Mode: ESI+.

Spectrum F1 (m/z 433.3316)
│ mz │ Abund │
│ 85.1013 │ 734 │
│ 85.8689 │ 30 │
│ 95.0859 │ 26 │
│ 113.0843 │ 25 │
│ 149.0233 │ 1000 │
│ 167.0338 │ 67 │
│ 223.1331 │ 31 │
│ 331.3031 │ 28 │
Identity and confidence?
Likely formula C27H44O4 ([M+H]+, ion C27H45O4+). Confidence 0.97. Observed at 748 s.
Peak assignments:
85.1013: C6H13+
149.0233: C8H5O3+
167.0338: C8H7O4+

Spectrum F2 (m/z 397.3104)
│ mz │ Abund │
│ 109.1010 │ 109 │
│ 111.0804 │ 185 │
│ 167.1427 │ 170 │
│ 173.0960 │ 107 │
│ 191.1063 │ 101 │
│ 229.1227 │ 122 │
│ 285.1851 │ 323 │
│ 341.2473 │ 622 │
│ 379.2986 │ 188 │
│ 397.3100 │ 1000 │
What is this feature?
Best ion formula, uncertain: C27H41O2+. Confidence 0.85. Observed at 712 s.
Peak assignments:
109.1010: C8H13+
111.0804: C7H11O+
167.1427: C11H19O+
173.0960: C12H13O+
191.1063: C12H15O2+
229.1227: C15H17O2+
285.1851: C19H25O2+
341.2473: C23H33O2+ (loss of C4H8)
379.2986: C27H39O+ (loss of H2O)
397.3100: C27H41O2+ precursor

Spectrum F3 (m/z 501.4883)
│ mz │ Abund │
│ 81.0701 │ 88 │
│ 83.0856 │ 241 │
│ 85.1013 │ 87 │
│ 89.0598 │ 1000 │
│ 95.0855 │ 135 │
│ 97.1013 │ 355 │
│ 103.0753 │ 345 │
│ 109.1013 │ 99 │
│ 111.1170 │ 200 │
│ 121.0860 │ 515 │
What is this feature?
Composition C31H65O4+; not identified further. Confidence 0.96. Observed at 733 s.
Peak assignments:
81.0701: C6H9+
83.0856: C6H11+
85.1013: C6H13+
95.0855: C7H11+
97.1013: C7H13+
103.0753: C5H11O2+
109.1013: C8H13+
111.1170: C8H15+

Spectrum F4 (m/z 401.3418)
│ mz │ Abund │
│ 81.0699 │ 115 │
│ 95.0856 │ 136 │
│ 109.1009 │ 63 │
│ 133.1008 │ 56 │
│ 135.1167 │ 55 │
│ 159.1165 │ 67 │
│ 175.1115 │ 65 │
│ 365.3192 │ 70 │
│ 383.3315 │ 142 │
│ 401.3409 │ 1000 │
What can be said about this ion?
Composition C27H45O2+; not identified further. Likely class: Steroids and steroid derivatives. Confidence 1.00. Observed at 735 s.
Peak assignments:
81.0699: C6H9+
95.0856: C7H11+
109.1009: C8H13+
133.1008: C10H13+
135.1167: C10H15+
159.1165: C12H15+
175.1115: C12H15O+
365.3192: C27H41+ (loss of 2 H2O)
383.3315: C27H43O+ (loss of H2O)
401.3409: C27H45O2+ precursor

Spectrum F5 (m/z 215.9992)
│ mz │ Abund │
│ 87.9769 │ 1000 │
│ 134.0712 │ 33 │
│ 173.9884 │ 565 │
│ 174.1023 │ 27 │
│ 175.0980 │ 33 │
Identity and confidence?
Unassigned. Observed at 759 s.

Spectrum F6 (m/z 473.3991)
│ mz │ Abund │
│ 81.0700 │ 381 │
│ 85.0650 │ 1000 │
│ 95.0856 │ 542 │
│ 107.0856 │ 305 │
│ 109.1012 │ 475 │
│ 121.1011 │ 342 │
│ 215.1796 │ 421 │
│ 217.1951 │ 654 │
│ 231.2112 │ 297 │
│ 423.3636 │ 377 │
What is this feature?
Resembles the [M+H-H2O]+ spectrum of Protopanaxadiol (CC(C)=CCCC(C)(O)C1CCC2(C)C1C(O)CC1C3(C)CCC(O)C(C)(C)C3CCC12C, m/z 443.3884); the precursor differs by +CH2O. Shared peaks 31, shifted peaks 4. That gives C31H53O3+. The formula is firmer than the structure. Observed at 730 s.
Peak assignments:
81.0700: C6H9+
85.0650: C5H9O+
95.0856: C7H11+
107.0856: C8H11+
109.1012: C8H13+
215.1796: C16H23+
217.1951: C16H25+

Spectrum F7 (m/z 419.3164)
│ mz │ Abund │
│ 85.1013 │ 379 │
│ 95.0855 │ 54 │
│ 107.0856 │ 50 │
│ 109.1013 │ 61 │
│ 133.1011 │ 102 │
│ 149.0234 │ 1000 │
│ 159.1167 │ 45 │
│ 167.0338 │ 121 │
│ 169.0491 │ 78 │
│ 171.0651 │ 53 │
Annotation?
Composition C26H43O4+; not identified further. Likely class: Benzene and substituted derivatives. Confidence 1.00. Observed at 727 s.
Peak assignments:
85.1013: C6H13+
95.0855: C7H11+
107.0856: C8H11+
109.1013: C8H13+
133.1011: C10H13+
149.0234: C8H5O3+
159.1167: C12H15+
167.0338: C8H7O4+
169.0491: C8H9O4+
171.0651: C8H11O4+

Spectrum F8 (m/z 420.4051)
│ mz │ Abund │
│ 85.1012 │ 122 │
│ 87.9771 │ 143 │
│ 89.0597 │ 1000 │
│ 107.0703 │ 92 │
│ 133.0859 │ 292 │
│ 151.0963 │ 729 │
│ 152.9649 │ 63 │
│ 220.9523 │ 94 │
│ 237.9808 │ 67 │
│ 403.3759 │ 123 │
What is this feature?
Likely formula C24H50O4 ([M+NH4]+, ion C24H54NO4+). Likely class: Organooxygen compounds. Confidence 0.97. Observed at 763 s.
Ranked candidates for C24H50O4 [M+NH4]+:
2-[2-(2-octadecoxyethoxy)ethoxy]ethanol, CCCCCCCCCCCCCCCCCCOCCOCCOCCO (48%)
other (52%)
Peak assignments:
85.1012: C6H13+
107.0703: C4H11O3+
151.0963: C6H15O4+

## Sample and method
Source given for the study: intertidal stromatolite eubacteria ensemble
Instrument: Q Exactive
Setting: stromatolite barrage pool
Site: S4
Method: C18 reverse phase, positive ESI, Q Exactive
Material: pool water (dissolved organic matter)
Dataset: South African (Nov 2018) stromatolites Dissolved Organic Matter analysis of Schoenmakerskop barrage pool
